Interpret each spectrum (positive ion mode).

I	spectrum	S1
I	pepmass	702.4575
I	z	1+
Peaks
81.0705 ... 10% [C6H9+]
93.0704 ... 10% [C7H9+]
95.0860 ... 11% [C7H11+]
105.0702 ... 10% [C8H9+]
107.0859 ... 28% [C8H11+]
109.1016 ... 7% [C8H13+]
119.0858 ... 8% [C9H11+]
123.0806 ... 8% [C8H11O+]
125.0963 ... 18% [C8H13O+]
131.0856 ... 7% [C10H11+]
133.1013 ... 10% [C10H13+]
135.0806 ... 11% [C9H11O+]
144.0809 ... 13% [C10H10N+]
145.0881 ... 8%
153.0910 ... 11% [C9H13O2+]
159.1163 ... 15% [C12H15+]
162.0914 ... 6% [C10H12NO+]
172.1120 ... 21% [C12H14N+]
174.1278 ... 9% [C12H16N+]
175.1355 ... 9%
176.1069 ... 10% [C11H14NO+]
177.1274 ... 7% [C12H17O+]
185.1175 ... 8% [C10H17O3+]
191.1304 ... 44% [C12H17NO+•]
242.1538 ... 11% [C16H20NO+]
248.1642 ... 6% [C15H22NO2+]
260.1645 ... 32% [C16H22NO2+]
344.2218 ... 17% [C21H30NO3+]
400.2490 ... 7% [C24H34NO4+]
412.2844 ... 16% [C26H38NO3+]
430.2952 ... 100% [C26H40NO4+]
456.3109 ... 19% [C28H42NO4+]
652.4208 ... 32% [C39H58NO7+ (CH6O2 lost)]
670.4314 ... 95% [C39H60NO8+ (CH4O lost)]
684.4471 ... 12% [C40H62NO8+ (H2O lost)]
702.4574 ... 45% [C40H64NO9+ precursor]
END
C40H64NO9+ fits the precursor and fragments; [M+H]+ of C40H63NO9. Structure not assigned. Retention time: 596 s.

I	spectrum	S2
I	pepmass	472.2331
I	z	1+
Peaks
79.0548 ... 21% [C6H7+]
81.0705 ... 10% [C6H9+]
91.0547 ... 25% [C7H7+]
93.0703 ... 29% [C7H9+]
95.0496 ... 11% [C6H7O+]
95.0860 ... 11% [C7H11+]
105.0702 ... 26% [C8H9+]
107.0859 ... 100% [C8H11+]
109.0651 ... 9% [C7H9O+]
111.0807 ... 11% [C7H11O+]
119.0857 ... 46% [C9H11+]
121.0650 ... 8% [C8H9O+]
123.0806 ... 8% [C8H11O+]
124.0394 ... 12% [C6H6NO2+]
126.0551 ... 8% [C6H8NO2+]
131.0856 ... 20% [C10H11+]
133.1012 ... 19% [C10H13+]
147.0804 ... 35% [C10H11O+]
149.0961 ... 8% [C10H13O+]
152.0342 ... 39% [C7H6NO3+]
154.0498 ... 13% [C7H8NO3+]
159.1167 ... 16% [C12H15+]
161.0961 ... 11% [C11H13O+]
161.1324 ... 36% [C12H17+]
172.0883 ... 9%
173.0961 ... 8% [C12H13O+]
175.0754 ... 10% [C11H11O2+]
176.0704 ... 8% [C10H10NO2+]
178.0862 ... 9% [C10H12NO2+]
187.1117 ... 17% [C13H15O+]
189.1273 ... 42% [C13H17O+]
192.0654 ... 11% [C10H10NO3+]
192.1018 ... 10% [C11H14NO2+]
206.0814 ... 8% [C11H12NO3+]
287.1638 ... 11% [C18H23O3+]
316.1542 ... 12% [C18H22NO4+]
END
Composition C26H34NO7+; not identified further. Retention time: 593 s.

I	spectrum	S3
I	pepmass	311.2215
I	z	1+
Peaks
81.0704 ... 51% [C6H9+]
85.0653 ... 28% [C5H9O+]
93.0703 ... 42% [C7H9+]
95.0859 ... 67% [C7H11+]
97.0651 ... 21% [C6H9O+]
97.1016 ... 18% [C7H13+]
105.0702 ... 31% [C8H9+]
107.0858 ... 100% [C8H11+]
109.0651 ... 21% [C7H9O+]
109.1014 ... 95% [C8H13+]
111.0807 ... 31% [C7H11O+]
113.0963 ... 35% [C7H13O+]
119.0857 ... 47% [C9H11+]
121.1013 ... 52% [C9H13+]
123.0805 ... 62% [C8H11O+]
123.1169 ... 23% [C9H15+]
125.0962 ... 36% [C8H13O+]
133.1012 ... 54% [C10H13+]
135.1168 ... 35% [C10H15+]
137.0960 ... 53% [C9H13O+]
141.0909 ... 32% [C8H13O2+]
145.1011 ... 21% [C11H13+]
147.1167 ... 22% [C11H15+]
149.0960 ... 22% [C10H13O+]
149.1324 ... 20% [C11H17+]
151.1117 ... 53% [C10H15O+]
159.1166 ... 25% [C12H15+]
161.1324 ... 30% [C12H17+]
165.0910 ... 28% [C10H13O2+]
175.1482 ... 21% [C13H19+]
203.1430 ... 28%
221.1534 ... 47% [C14H21O2+ (C4H10O2 lost)]
257.1897 ... 27% [C18H25O+ (3 H2O lost)]
275.2002 ... 73% [C18H27O2+ (2 H2O lost)]
293.2140 ... 60%
311.2231 ... 32% [C18H31O4+ precursor]
END
Composition C18H31O4+; not identified further. Retention time: 598 s.

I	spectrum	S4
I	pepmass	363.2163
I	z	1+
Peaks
79.0548 ... 32% [C6H7+]
81.0705 ... 61% [C6H9+]
83.0133 ... 64% [C4H3O2+]
91.0547 ... 27% [C7H7+]
93.0703 ... 63% [C7H9+]
95.0860 ... 75% [C7H11+]
97.0653 ... 23% [C6H9O+]
105.0702 ... 52% [C8H9+]
107.0859 ... 100% [C8H11+]
109.0651 ... 35% [C7H9O+]
109.1015 ... 87% [C8H13+]
111.0807 ... 28% [C7H11O+]
113.0600 ... 27% [C6H9O2+]
119.0857 ... 55% [C9H11+]
121.1014 ... 95% [C9H13+]
123.0806 ... 61% [C8H11O+]
123.1170 ... 28% [C9H15+]
125.0961 ... 28% [C8H13O+]
131.0856 ... 24% [C10H11+]
133.1013 ... 32% [C10H13+]
135.0805 ... 29% [C9H11O+]
135.1167 ... 23% [C10H15+]
137.0961 ... 30% [C9H13O+]
145.1012 ... 26% [C11H13+]
147.1168 ... 73% [C11H15+]
149.0963 ... 26% [C10H13O+]
149.1325 ... 87% [C11H17+]
153.1273 ... 38% [C10H17O+]
159.1168 ... 25% [C12H15+]
165.1274 ... 55% [C11H17O+]
185.1325 ... 23% [C14H17+]
209.0808 ... 32% [C11H13O4+]
221.0378 ... 23%
249.0326 ... 44%
329.1748 ... 28% [C20H25O4+ (CH6O lost)]
347.1846 ... 43%
END
Best ion formula, uncertain: C21H31O5+. This ion alone may not settle the call. Retention time: 595 s.

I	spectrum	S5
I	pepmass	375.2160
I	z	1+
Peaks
79.0548 ... 32% [C6H7+]
81.0705 ... 79% [C6H9+]
85.0654 ... 55% [C5H9O+]
91.0547 ... 29% [C7H7+]
93.0704 ... 72% [C7H9+]
95.0860 ... 100% [C7H11+]
97.0652 ... 29% [C6H9O+]
105.0703 ... 64% [C8H9+]
107.0859 ... 98% [C8H11+]
109.0651 ... 46% [C7H9O+]
109.1015 ... 66% [C8H13+]
111.0807 ... 29% [C7H11O+]
119.0858 ... 65% [C9H11+]
121.1013 ... 59% [C9H13+]
123.0806 ... 52% [C8H11O+]
125.0963 ... 52% [C8H13O+]
127.1118 ... 27% [C8H15O+]
131.0856 ... 42% [C10H11+]
133.1012 ... 70% [C10H13+]
135.0805 ... 36% [C9H11O+]
135.1169 ... 35% [C10H15+]
137.0961 ... 30% [C9H13O+]
141.0910 ... 39% [C8H13O2+]
145.1011 ... 43% [C11H13+]
147.1168 ... 52% [C11H15+]
149.0961 ... 59% [C10H13O+]
151.1118 ... 29% [C10H15O+]
157.1011 ... 29% [C12H13+]
159.1168 ... 47% [C12H15+]
163.1117 ... 45% [C11H15O+]
165.1275 ... 29% [C11H17O+]
193.1586 ... 45% [C13H21O+]
221.1534 ... 63% [C14H21O2+]
315.1927 ... 30%
345.1438 ... 32%
359.2211 ... 27%
END
Composition C22H31O5+; not identified further. Retention time: 594 s.

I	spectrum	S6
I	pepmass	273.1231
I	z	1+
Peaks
79.0548 ... 2%
81.0453 ... 15% [C4H5N2+]
82.0531 ... 25%
83.0609 ... 4% [C4H7N2+]
91.0546 ... 34% [C7H7+]
95.0608 ... 2%
103.0546 ... 8% [C8H7+]
105.0700 ... 2%
107.0494 ... 4%
118.0652 ... 4% [C8H8N+]
124.0631 ... 2%
125.0710 ... 2%
130.0652 ... 2%
131.0492 ... 4%
131.0855 ... 2%
141.0697 ... 2%
144.0444 ... 2%
145.1011 ... 2%
156.0806 ... 2%
157.1009 ... 2%
158.0963 ... 8% [C11H12N+]
159.1168 ... 2%
167.0728 ... 2%
168.0807 ... 29% [C12H10N+]
171.1167 ... 2%
184.0994 ... 4%
185.1072 ... 100% [C12H13N2+ (C3H4O3 lost)]
186.0912 ... 33% [C12H12NO+ (C3H5NO2 lost)]
204.1017 ... 2%
213.1023 ... 2%
213.1635 ... 2%
225.1021 ... 2%
227.1177 ... 67% [C14H15N2O+ (CH2O2 lost)]
231.1125 ... 45% [C13H15N2O2+ (C2H2O lost)]
232.0965 ... 5% [C13H14NO3+ (C2H3N lost)]
273.1230 ... 89% [C15H17N2O3+ precursor]
END
Ion C15H17N2O3+, likely [M+H]+ of C15H16N2O3; structure open. Retention time: 612 s.

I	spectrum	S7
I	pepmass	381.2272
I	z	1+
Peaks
81.0704 ... 22% [C6H9+]
83.0133 ... 13% [C4H3O2+]
93.0703 ... 13% [C7H9+]
95.0859 ... 18% [C7H11+]
97.0651 ... 9% [C6H9O+]
105.0702 ... 12% [C8H9+]
107.0858 ... 19% [C8H11+]
109.0651 ... 50% [C7H9O+]
109.1015 ... 31% [C8H13+]
113.0964 ... 8% [C7H13O+]
119.0857 ... 14% [C9H11+]
121.1013 ... 16% [C9H13+]
123.0806 ... 16% [C8H11O+]
125.0234 ... 19% [C6H5O3+]
125.0962 ... 11% [C8H13O+]
127.1117 ... 8% [C8H15O+]
133.1012 ... 16% [C10H13+]
137.0597 ... 18% [C8H9O2+]
137.0960 ... 15% [C9H13O+]
147.1167 ... 10% [C11H15+]
151.0753 ... 12% [C9H11O2+]
155.0702 ... 100% [C8H11O3+]
159.1167 ... 8% [C12H15+]
165.1274 ... 9% [C11H17O+]
167.0702 ... 11% [C9H11O3+]
173.1324 ... 12% [C13H17+]
175.1115 ... 13% [C12H15O+]
191.1065 ... 11% [C12H15O2+]
193.0859 ... 59% [C11H13O3+]
193.1221 ... 18% [C12H17O2+]
211.1325 ... 8% [C12H19O3+]
237.1117 ... 18% [C13H17O4+]
327.1942 ... 14%
345.2058 ... 26% [C21H29O4+ (2 H2O lost)]
363.2148 ... 11%
381.2243 ... 15% [C21H33O6+ precursor]
END
Composition C21H33O6+; not identified further. Retention time: 591 s.

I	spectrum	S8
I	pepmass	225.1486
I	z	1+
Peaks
71.0498 ... 12% [C4H7O+]
79.0548 ... 14% [C6H7+]
81.0704 ... 26% [C6H9+]
83.0133 ... 11% [C4H3O2+]
85.0653 ... 26% [C5H9O+]
91.0547 ... 19% [C7H7+]
93.0704 ... 43% [C7H9+]
94.0292 ... 10%
95.0496 ... 15% [C6H7O+]
95.0860 ... 38% [C7H11+]
99.0444 ... 13% [C5H7O2+]
99.0808 ... 21% [C6H11O+]
105.0702 ... 55% [C8H9+]
107.0859 ... 40% [C8H11+]
109.0651 ... 17% [C7H9O+]
109.1015 ... 33% [C8H13+]
111.0807 ... 21% [C7H11O+]
113.0599 ... 13% [C6H9O2+]
119.0857 ... 28% [C9H11+]
121.1013 ... 18% [C9H13+]
123.0806 ... 20% [C8H11O+]
125.0962 ... 17% [C8H13O+]
133.1012 ... 100% [C10H13+ (C3H8O3 lost)]
135.0805 ... 12% [C9H11O+ (C4H10O2 lost)]
135.1168 ... 13% [C10H15+ (C3H6O3 lost)]
147.1168 ... 42% [C11H15+ (C2H6O3 lost)]
149.0960 ... 14% [C10H13O+ (C3H8O2 lost)]
151.1118 ... 25% [C10H15O+ (C3H6O2 lost)]
165.1273 ... 30% [C11H17O+ (C2H4O2 lost)]
175.1117 ... 26% [C12H15O+ (CH6O2 lost)]
179.1182 ... 17%
183.1167 ... 14%
189.1638 ... 11%
193.1223 ... 27% [C12H17O2+ (CH4O lost)]
207.1388 ... 12% [C13H19O2+ (H2O lost)]
225.1490 ... 54% [C13H21O3+ precursor]
END
Ion C13H21O3+, likely [M+H]+ of C13H20O3; structure open. Retention time: 591 s.
Structure candidates for C13H20O3 [M+H]+, most likely first: Methyl jasmonate, CCC=CCC1C(=O)CCC1CC(=O)OC (20%); something else (80%)

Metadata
Organism or sample type: Streptomyces sp. 11-1-2
Acquired on: Q Exactive
Preparation in this study: Agar plate cultures extracted with ethyl acetate, dried, redissolved in methanol; Vanquish UHPLC, C18 column, water/acetonitrile with formic acid gradient, Q Exactive Orbitrap, mixed polarity mode.
Sample: material: agar culture ethyl acetate extract; genotype: wild type; time: 14 days; strain: 11-1-2; medium: yeast extract-malt extract-starch agar
Title: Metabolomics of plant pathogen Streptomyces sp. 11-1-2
